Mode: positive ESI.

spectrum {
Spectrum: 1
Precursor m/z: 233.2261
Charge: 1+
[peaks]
55.055 129 C4H7+, 67.055 999 C5H7+, 69.071 130 C5H9+, 79.055 268 C6H7+
81.070 977 C6H9+, 83.086 88 C6H11+, 91.055 96 C7H7+, 93.070 336 C7H9+
95.050 40, 95.086 913 C7H11+, 105.070 55 C8H9+, 107.086 203 C8H11+
109.101 408 C8H13+, 119.086 41 C9H11+, 121.101 294 C9H13+, 123.117 178 C9H15+
131.085 44, 135.117 283 C10H15+ (C7H14 lost), 137.132 99 C10H17+ (C7H12 lost), 149.132 142 C11H17+ (C6H12 lost)
151.148 61 C11H19+ (C6H10 lost), 163.148 55 C12H19+ (C5H10 lost), 177.054 152, 178.062 160
191.070 44, 215.179 66, 233.226 813 C17H29+ precursor
}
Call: Ion formula C17H29+; adduct and structure open. Collision energy 27.5.

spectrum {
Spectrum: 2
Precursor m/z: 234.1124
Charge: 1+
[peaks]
91.055 76 C7H7+, 115.054 60 C9H7+, 128.062 94, 129.070 482 C10H9+
130.065 62 C9H8N+, 131.073 42, 141.070 136 C11H9+ (C2H7NO3 lost), 146.096 78 C10H12N+ (C3H4O3 lost)
156.081 999 C11H10N+ (C2H6O3 lost), 157.065 170 C11H9O+ (C2H7NO2 lost), 157.088 112 C11H11N+•, 159.068 40
174.091 286 C11H12NO+ (C2H4O2 lost), 184.076 608 C12H10NO+ (CH6O2 lost), 188.070 50 C11H10NO2+ (C2H6O lost), 202.086 258 C12H12NO2+ (CH4O lost)
216.102 124 C13H14NO2+ (H2O lost), 234.112 433 C13H16NO3+ precursor
}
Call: Level 4: C13H15NO3 | [M+H]+. Collision energy 27.5.

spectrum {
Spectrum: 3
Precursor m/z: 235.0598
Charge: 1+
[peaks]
55.019 17 C3H3O+, 79.055 21 C6H7+, 91.055 98 C7H7+, 103.055 32 C8H7+
105.070 53 C8H9+, 118.041 17, 119.049 56 C8H7O+, 121.028 23 C7H5O2+
131.049 71 C9H7O+, 133.065 20 C9H9O+, 146.036 28, 147.044 184 C9H7O2+ (C3H4O3 lost)
151.075 19 C9H11O2+ (C3O3 lost), 157.028 18, 161.059 410 C10H9O2+ (C2H2O3 lost), 163.039 19 C9H7O3+ (C3H4O2 lost)
164.047 19, 174.030 20, 175.039 125 C10H7O3+ (C2H4O2 lost), 179.070 21 C10H11O3+ (C2O2 lost)
185.023 36, 189.054 335 C11H9O3+ (CH2O2 lost), 192.041 67 C10H8O4+•, 202.026 22
207.064 59 C11H11O4+ (CO lost), 217.049 47 C12H9O4+ (H2O lost), 235.060 999 C12H11O5+ precursor
}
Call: Ion formula C12H11O5+; adduct and structure open. Collision energy 27.5.

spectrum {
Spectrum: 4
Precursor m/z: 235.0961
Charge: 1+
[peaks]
79.055 83 C6H7+, 81.070 105 C6H9+, 91.055 119 C7H7+, 95.086 70 C7H11+
105.070 175 C8H9+, 107.086 76 C8H11+, 115.054 181 C9H7+, 119.085 107 C9H11+
128.062 73, 129.070 197 C10H9+, 131.085 104 C10H11+, 135.080 69 C9H11O+
137.059 99 C8H9O2+ (C5H6O2 lost), 143.049 136 C10H7O+ (C3H8O3 lost), 144.057 90, 145.064 72 C10H9O+ (C3H6O3 lost)
147.044 95 C9H7O2+ (C4H8O2 lost), 157.065 182 C11H9O+ (C2H6O3 lost), 160.052 322 C10H8O2+•, 161.059 213 C10H9O2+ (C3H6O2 lost)
173.060 76 C11H9O2+ (C2H6O2 lost), 174.067 74, 175.075 999 C11H11O2+ (C2H4O2 lost), 187.075 417 C12H11O2+ (CH4O2 lost)
189.054 190 C11H9O3+ (C2H6O lost), 189.091 128 C12H13O2+ (CH2O2 lost), 217.086 130 C13H13O3+ (H2O lost), 235.095 223 C13H15O4+ precursor
}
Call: Ion formula C13H15O4+; adduct and structure open. Collision energy 27.5.

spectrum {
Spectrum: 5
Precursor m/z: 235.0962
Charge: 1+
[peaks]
81.034 154, 91.055 71 C7H7+, 115.054 423 C9H7+, 117.070 589 C9H9+
119.086 44 C9H11+, 128.062 81, 132.057 41, 145.065 999 C10H9O+ (C3H6O3 lost)
147.044 47, 147.080 68 C10H11O+ (C3H4O3 lost), 155.060 252, 156.057 234
157.065 54, 161.059 62 C10H9O2+ (C3H6O2 lost), 173.060 934 C11H9O2+ (C2H6O2 lost), 175.039 44
175.075 62 C11H11O2+ (C2H4O2 lost), 190.062 427, 202.062 52, 203.070 180 C12H11O3+ (CH4O lost)
205.086 292 C12H13O3+ (CH2O lost), 217.086 405 C13H13O3+ (H2O lost), 235.096 151 C13H15O4+ precursor
}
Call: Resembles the [M+H-H2O]+ spectrum of 4,8-dihydroxy-7-(hydroxymethyl)-6-methoxy-3,4-dihydro-2H-naphthalen-1-one (COc1cc2c(c(O)c1CO)C(=O)CCC2O, m/z 221.0808); the precursor differs by +CH2. Ion formula C13H15O4+. The link is tentative. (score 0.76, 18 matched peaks). Collision energy 27.5.

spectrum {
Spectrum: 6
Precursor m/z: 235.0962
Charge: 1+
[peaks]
79.055 46 C6H7+, 81.071 59 C6H9+, 91.055 48 C7H7+, 93.070 58 C7H9+
95.086 67 C7H11+, 105.070 66 C8H9+, 107.086 46 C8H11+, 115.054 212 C9H7+
117.070 94 C9H9+, 119.085 50 C9H11+, 128.062 48, 129.070 157 C10H9+
133.102 47 C10H13+, 137.059 44 C8H9O2+ (C5H6O2 lost), 143.049 145 C10H7O+ (C3H8O3 lost), 144.056 56
145.065 85 C10H9O+ (C3H6O3 lost), 157.065 85 C11H9O+ (C2H6O3 lost), 160.052 370 C10H8O2+•, 172.051 68
173.060 55 C11H9O2+ (C2H6O2 lost), 174.068 65, 175.075 999 C11H11O2+ (C2H4O2 lost), 187.075 444 C12H11O2+ (CH4O2 lost)
189.091 67 C12H13O2+ (CH2O2 lost), 217.086 86 C13H13O3+ (H2O lost), 217.158 51, 235.094 114 C13H15O4+ precursor
}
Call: Ion formula C13H15O4+; adduct and structure open. Collision energy 27.5.

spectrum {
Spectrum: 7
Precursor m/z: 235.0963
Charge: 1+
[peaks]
81.034 160, 91.055 98 C7H7+, 115.054 434 C9H7+, 117.070 608 C9H9+
119.086 51 C9H11+, 128.062 82, 129.070 41 C10H9+, 145.065 999 C10H9O+ (C3H6O3 lost)
147.044 54, 147.080 67 C10H11O+ (C3H4O3 lost), 155.060 243, 156.057 221
157.065 60, 161.060 85 C10H9O2+ (C3H6O2 lost), 173.060 905 C11H9O2+ (C2H6O2 lost), 175.039 49
175.075 53 C11H11O2+ (C2H4O2 lost), 189.054 61 C11H9O3+ (C2H6O lost), 190.062 462, 202.063 41
203.070 155 C12H11O3+ (CH4O lost), 205.086 253 C12H13O3+ (CH2O lost), 217.086 414 C13H13O3+ (H2O lost), 235.096 130 C13H15O4+ precursor
}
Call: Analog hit: 4,8-dihydroxy-7-(hydroxymethyl)-6-methoxy-3,4-dihydro-2H-naphthalen-1-one | COc1cc2c(c(O)c1CO)C(=O)CCC2O | [M+H-H2O]+ | delta +14.0157 | +CH2. Ion formula C13H15O4+. The formula is firmer than the structure. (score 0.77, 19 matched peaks). Collision energy 27.5.

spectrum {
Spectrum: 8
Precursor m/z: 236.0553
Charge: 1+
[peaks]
120.045 50 C7H6NO+, 148.039 278 C8H6NO2+ (C3H4O3 lost), 176.034 999 C9H6NO3+ (C2H4O2 lost), 236.054 55 C11H10NO5+ precursor
}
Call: Ion formula C11H10NO5+; adduct and structure open. Collision energy 27.5.
Structure candidates for C11H9NO5 [M+H]+, most likely first: methyl 2-oxo-2-(3-oxo-4H-1,4-benzoxazin-6-yl)acetate, COC(=O)C(=O)c1ccc2c(c1)NC(=O)CO2: 0.14; something else: 0.86

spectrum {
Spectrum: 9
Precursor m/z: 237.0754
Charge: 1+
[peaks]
147.044 22 C9H7O2+ (C3H6O3 lost), 149.059 18 C9H9O2+ (C3H4O3 lost), 163.039 28 C9H7O3+ (C3H6O2 lost), 165.055 25 C9H9O3+ (C3H4O2 lost)
177.054 36 C10H9O3+ (C2H4O2 lost), 179.034 30 C9H7O4+ (C3H6O lost), 192.041 65 C10H8O4+•, 193.049 52 C10H9O4+ (C2H4O lost)
194.057 41, 205.049 21 C11H9O4+ (CH4O lost), 207.028 441 C10H7O5+ (C2H6 lost), 222.052 221 C11H10O5+•
237.075 999 C12H13O5+ precursor
}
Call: Likely formula C12H12O5 ([M+H]+, ion C12H13O5+). Class: Coumarins and derivatives. Collision energy 27.5.
Structure candidates for C12H12O5 [M+H]+, most likely first: 5,7,8-Trimethoxycoumarin, COc1cc(OC)c2ccc(=O)oc2c1OC: 0.26; 5,6,7-Trimethoxycoumarin, COc1cc2oc(=O)ccc2c(OC)c1OC: 0.14; 5,6,7-trimethoxyisochromen-1-one, COc1cc2c(=O)occc2c(OC)c1OC: 0.03; something else: 0.57

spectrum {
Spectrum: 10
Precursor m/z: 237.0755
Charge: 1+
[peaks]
103.055 94 C8H7+, 131.049 678 C9H7O+, 159.044 391 C10H7O2+ (C2H6O3 lost), 163.075 135
176.046 49, 191.070 136 C11H11O3+ (CH2O2 lost), 204.042 62, 219.065 999 C12H11O4+ (H2O lost)
}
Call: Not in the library, but it fragments like 6,8-dihydroxy-7-methoxy-3-methyl-3,4-dihydroisochromen-1-one (COc1c(O)cc2c(c1O)C(=O)OC(C)C2) offset by +12.0000 = +C. Ion C12H13O5+, neutral C12H12O5. The link is tentative. Collision energy 27.5.

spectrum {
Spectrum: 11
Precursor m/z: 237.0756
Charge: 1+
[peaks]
103.055 91 C8H7+, 131.049 645 C9H7O+, 159.044 368 C10H7O2+ (C2H6O3 lost), 163.075 115 C10H11O2+ (C2H2O3 lost)
176.047 53, 191.070 140 C11H11O3+ (CH2O2 lost), 204.042 67, 219.065 999 C12H11O4+ (H2O lost)
237.075 55 C12H13O5+ precursor
}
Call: Likely formula C12H12O5 ([M+H]+, ion C12H13O5+). Collision energy 27.5.

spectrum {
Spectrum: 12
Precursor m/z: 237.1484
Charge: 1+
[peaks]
55.055 409 C4H7+, 67.055 161 C5H7+, 69.071 165 C5H9+, 81.070 209 C6H9+
83.050 501 C5H7O+, 83.086 574 C6H11+, 93.070 232 C7H9+, 95.050 131 C6H7O+
95.086 272 C7H11+, 107.086 367 C8H11+, 109.065 134 C7H9O+, 109.101 417 C8H13+
111.044 253 C6H7O2+, 113.096 117 C7H13O+, 121.065 338 C8H9O+, 121.102 253 C9H13+
127.075 116 C7H11O2+, 133.101 174 C10H13+, 136.088 469 C9H12O+•, 137.096 315 C9H13O+
149.132 295 C11H17+ (C3H4O3 lost), 153.091 149 C9H13O2+ (C5H8O lost), 159.117 242 C12H15+ (C2H6O3 lost), 161.096 213 C11H13O+ (C3H8O2 lost)
177.127 305 C12H17O+ (C2H4O2 lost), 179.107 896 C11H15O2+ (C3H6O lost), 195.138 597 C12H19O2+ (C2H2O lost), 237.148 999 C14H21O3+ precursor
}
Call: Ion formula C14H21O3+; adduct and structure open. Collision energy 27.5.

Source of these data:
Organism listed for the study: Clematis chinensis
Acquired on: Q Exactive
Title: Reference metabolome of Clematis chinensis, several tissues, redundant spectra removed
